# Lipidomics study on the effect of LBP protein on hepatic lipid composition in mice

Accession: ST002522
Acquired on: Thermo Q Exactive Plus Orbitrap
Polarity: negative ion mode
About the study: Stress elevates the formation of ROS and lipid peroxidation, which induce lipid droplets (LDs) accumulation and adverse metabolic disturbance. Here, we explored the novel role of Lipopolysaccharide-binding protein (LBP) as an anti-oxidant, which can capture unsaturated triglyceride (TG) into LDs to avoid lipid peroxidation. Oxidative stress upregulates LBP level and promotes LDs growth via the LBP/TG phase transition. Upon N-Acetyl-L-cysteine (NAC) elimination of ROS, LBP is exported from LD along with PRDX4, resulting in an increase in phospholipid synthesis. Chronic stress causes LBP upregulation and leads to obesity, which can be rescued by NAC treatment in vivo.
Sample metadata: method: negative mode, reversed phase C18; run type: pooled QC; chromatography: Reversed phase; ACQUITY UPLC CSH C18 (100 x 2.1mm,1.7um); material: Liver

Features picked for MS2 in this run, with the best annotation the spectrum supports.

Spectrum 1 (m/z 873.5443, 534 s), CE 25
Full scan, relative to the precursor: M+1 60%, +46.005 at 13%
78.9573 32
97.0597 36
152.9940 89 "C3H6O5P-"
222.9996 50 "C6H8O7P-"
241.0100 256 "C6H10O8P-"
259.0206 16 "C6H12O9P-"
269.2468 252 "C17H33O2-"
283.2631 12
297.0359 34 "C9H14O9P-"
305.2461 279 "C20H33O2-"
315.0465 12 "C9H16O10P-"
405.2382 128 "C20H38O6P-"
419.2523 15 "C21H40O6P-"
441.2387 19 "C23H38O6P-"
567.2913 110 "C26H48O11P-"
585.3000 25 "C26H50O12P-"
603.2919 27
873.5450 999 "precursor"
Result: phosphatidylinositol; PI 17:0_20:3; C46H83O13P; [M-H]-. Double-bond positions are not determined.

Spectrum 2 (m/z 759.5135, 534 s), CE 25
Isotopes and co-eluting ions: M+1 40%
152.9941 84 "C3H6O5P-"
269.2468 370 "C17H33O2-"
279.2310 999 "C18H31O2-"
293.2461 44 "C19H33O2-"
497.2857 43 "C23H46O9P-"
759.5138 616 "precursor"
Result: Lipid: PG 17:0_18:2 (C41H77O10P, [M-H]-).

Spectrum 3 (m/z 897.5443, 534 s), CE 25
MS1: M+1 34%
78.9571 31
152.9942 80 "C3H6O5P-"
222.9995 75 "C6H8O7P-"
241.0100 306 "C6H10O8P-"
269.2468 168 "C17H33O2-"
283.2625 35 "C18H35O2-"
295.2634 37
297.0365 33 "C9H14O9P-"
297.2790 77
301.2165 35
329.2465 184 "C22H33O2-"
405.2404 104 "C27H33O3-"
567.2899 80 "C26H48O11P-"
861.6091 41
897.5446 999 "precursor"
Result: phosphatidylinositol; PI 17:0_22:5; C48H83O13P; [M-H]-.

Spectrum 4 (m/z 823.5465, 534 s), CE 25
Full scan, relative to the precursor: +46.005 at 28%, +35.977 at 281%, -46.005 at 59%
281.2455 84 "C18H33O2-"
283.2623 999 "C18H35O2-"
285.2565 181 "C21H33-"
303.2304 98 "C20H31O2-"
329.2466 919 "C22H33O2-"
331.2611 52 "C22H35O2-"
763.4913 51
823.5426 599 "precursor"
Result: phosphatidylglycerol (or its isomer BMP); PG 18:0_22:5; C46H81O10P; [M-H]-.

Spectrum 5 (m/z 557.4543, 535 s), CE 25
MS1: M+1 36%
391.4117 7
495.4531 46 "C35H59O- loss of CH2O3"
539.4431 81 "C36H59O3- loss of H2O"
557.4538 999 "precursor"
Result: The ion is C36H61O4-.
Candidates for C36H62O4 [M-H]-, with the chance of each: CCCCCC=CCC1C(CCCCCC)C=CC(CCCCCCCC(=O)O)C12CCCCCCC2C(=O)O 0.18; CCCCCC1C=CC2C(C=CC(CCCCCCCC(=O)O)C2CCCCCCCC(=O)O)C1CCCCC 0.08; CCCCCCC1C=CC2(CCCCCCC2C(=O)O)C(C=CCCCCCCCC(=O)O)C1CCCCCC 0.08; something else 0.66

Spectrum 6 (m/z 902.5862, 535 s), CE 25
96.9585 200
152.9934 121
168.0412 52 "C4H11NO4P-"
238.9800 52
283.2366 321
305.2468 51 "C20H33O2-"
307.2618 602 "C20H35O2-"
327.2306 999 "C22H31O2-"
419.2529 131 "C21H40O6P-"
532.3332 117
546.2755 107
590.2418 55
842.5652 611 "C49H81NO8P- loss of C2H4O2"
856.5078 350
Result: C51H85NO10P-; most likely C50H84NO8P as [M+HCOO]-. No structure assigned.

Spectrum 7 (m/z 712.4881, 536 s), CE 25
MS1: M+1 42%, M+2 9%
255.2310 351 "C16H31O2-"
277.2152 999 "C18H29O2-"
452.2751 65 "C21H43NO7P-"
712.4881 192 "precursor"
Result: phosphatidylethanolamine; PE 16:0_18:3; C39H72NO8P; [M-H]-.

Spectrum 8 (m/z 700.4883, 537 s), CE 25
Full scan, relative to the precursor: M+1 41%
241.2154 307 "C15H29O2-"
279.2309 999 "C18H31O2-"
438.2583 55 "C20H41NO7P-"
700.4883 302 "precursor"
Result: Level 3: PE 15:0_18:2 | C38H72NO8P | [M-H]-.

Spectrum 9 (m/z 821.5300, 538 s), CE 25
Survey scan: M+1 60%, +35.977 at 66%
100.9212 48
152.9945 116 "C3H6O5P-"
229.1949 65 "C17H25-"
283.2380 192
283.2693 450
327.2306 831 "C22H31O2-"
463.2121 47
493.2914 55
511.3067 103
821.5277 999 "precursor"
Result: Best ion formula, uncertain: C46H78O10P-.

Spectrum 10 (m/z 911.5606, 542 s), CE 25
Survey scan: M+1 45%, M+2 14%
78.9571 49
144.8668 16
152.9935 84
222.9989 63 "C6H8O7P-"
241.0101 314 "C6H10O8P-"
259.0212 29 "C6H12O9P-"
283.2625 235 "C18H35O2-"
297.0361 45 "C9H14O9P-"
303.2306 127 "C20H31O2-"
309.2778 129 "C20H37O2-"
315.0457 20 "C9H16O10P-"
329.2465 186 "C22H33O2-"
338.9544 17
419.2539 100 "C21H40O6P-"
445.2719 59 "C30H37O3-"
581.3063 75 "C27H50O11P-"
607.3243 45
911.5604 999 "precursor"
Result: Lipid: PI 40:5 (C49H85O13P, [M-H]-). Sum composition; the individual chains are not resolved.

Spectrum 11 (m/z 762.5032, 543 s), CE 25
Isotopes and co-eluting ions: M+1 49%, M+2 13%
140.0100 62 "C2H7NO4P-"
196.0365 51 "C5H11NO5P-"
229.1950 57 "C17H25-"
255.2310 788 "C16H31O2-"
283.2411 440 "C21H31-"
327.2306 999 "C22H31O2-"
452.2753 175 "C21H43NO7P-"
762.5029 313 "precursor"
Result: phosphatidylethanolamine; PE 16:0_22:6; C43H74NO8P; [M-H]-. Chain lengths come from the fragments; sn-positions and double-bond positions are open.

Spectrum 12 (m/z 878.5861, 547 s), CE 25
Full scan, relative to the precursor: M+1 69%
96.9584 160
281.2467 541 "C18H33O2-"
285.2570 64 "C21H33-"
305.2469 154 "C20H33O2-"
327.2319 48
328.2355 53
329.2458 999 "C22H33O2-"
331.2620 53 "C22H35O2-"
506.3195 89
818.5672 661
Result: Fragments are those of a phosphatidylcholine. Mass fits PC 18:1_22:5, C48H84NO8P, as [M+HCOO]-.

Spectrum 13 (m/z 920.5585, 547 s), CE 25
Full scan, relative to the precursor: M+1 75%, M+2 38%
112.9838 999 "C2H2NaO4-"
Result: The ion is C48H84NNaO12P-. Another ion of the same compound would help confirm this.

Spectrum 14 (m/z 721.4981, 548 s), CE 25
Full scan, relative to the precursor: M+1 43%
152.9938 96 "C3H6O5P-"
255.2310 999 "C16H31O2-"
301.2143 138 "C20H29O2-"
302.2185 139
721.4983 546 "precursor"
Result: phosphatidylglycerol (or its isomer BMP); PG 16:0_16:0; C38H75O10P; [M-H]-.

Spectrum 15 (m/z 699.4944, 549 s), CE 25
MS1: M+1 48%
255.2311 356 "C16H31O2-"
279.2309 999 "C18H31O2-"
437.2651 53 "C21H42O7P-"
699.4900 194 "precursor"
Result: C39H72O8P-; most likely C39H73O8P as [M-H]-. No structure assigned.
Candidates for C39H73O8P [M-H]-, with the chance of each: CCCCCC=CCC=CCCCCCCCC(=O)OCC(COP(=O)(O)OCC)OC(=O)CCCCCCCCCCCCCCC 0.30; 1-palmitoyl-2-linoleoyl-glycero-3-phosphoethanol, CCCCCC=CCC=CCCCCCCCC(=O)OC(COC(=O)CCCCCCCCCCCCCCC)COP(=O)(O)OCC 0.29; CCCCC=CCC=CCCCCCCCC(=O)OC(COC(=O)CCCCCCCCCCCCCCCC)COP(=O)(O)OCC 0.06; CCCCCC=CCC=CCCCCCCCC(=O)OC(COC(=O)C(C)CCCCCCCCCCCCC)COP(=O)(O)OCC 0.05; something else 0.30

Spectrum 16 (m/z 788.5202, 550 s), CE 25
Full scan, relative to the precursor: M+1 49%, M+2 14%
140.0098 86 "C2H7NO4P-"
196.0354 53
229.1929 64
281.2465 855 "C18H33O2-"
283.2412 382 "C21H31-"
327.2307 999 "C22H31O2-"
478.2915 152
788.5187 278 "precursor"
Result: Level 3: PE 18:1_22:6 | C45H76NO8P | [M-H]-.

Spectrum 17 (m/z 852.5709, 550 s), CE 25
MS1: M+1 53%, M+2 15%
259.2410 55 "C19H31-"
281.2463 369 "C18H33O2-"
303.2307 999 "C20H31O2-"
506.3212 87 "C25H49NO7P-"
792.5494 423 "C45H79NO8P- loss of C2H4O2"
Result: Head-group and chain ions give phosphatidylcholine: PC 18:1_20:4, C46H82NO8P, [M+HCOO]-. Chain lengths come from the fragments; sn-positions and double-bond positions are open.

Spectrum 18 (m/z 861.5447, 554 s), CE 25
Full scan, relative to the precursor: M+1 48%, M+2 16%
78.9573 20
152.9940 64 "C3H6O5P-"
222.9998 50 "C6H8O7P-"
241.0103 217 "C6H10O8P-"
259.0224 17 "C13H7O6-"
279.2313 245 "C18H31O2-"
283.2621 256 "C18H35O2-"
283.2953 17
297.0362 40 "C9H14O9P-"
415.2225 18 "C21H36O6P-"
419.2541 148 "C21H40O6P-"
577.2714 20
581.3074 129
599.3180 26
861.5447 999 "precursor"
Result: Lipid: PI 18:0_18:2 (C45H83O13P, [M-H]-). Chain lengths come from the fragments; sn-positions and double-bond positions are open.

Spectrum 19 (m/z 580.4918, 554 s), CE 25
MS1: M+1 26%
280.2632 157 "C18H34NO-"
314.8387 85
354.3425 85
467.1120 94
534.4861 999 "C34H64NO3- loss of CH2O2"
Result: The ion is C35H66NO5-.

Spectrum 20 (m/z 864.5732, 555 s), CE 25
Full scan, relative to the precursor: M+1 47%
168.0418 54 "C4H11NO4P-"
241.0104 64 "C6H10O8P-"
269.2469 668 "C17H33O2-"
283.2401 333 "C21H31-"
327.2307 999 "C22H31O2-"
494.3228 173
804.5507 668 "C46H79NO8P- loss of C2H4O2"
Result: phosphatidylcholine; PC 17:0_22:6; C47H82NO8P; [M+HCOO]-.
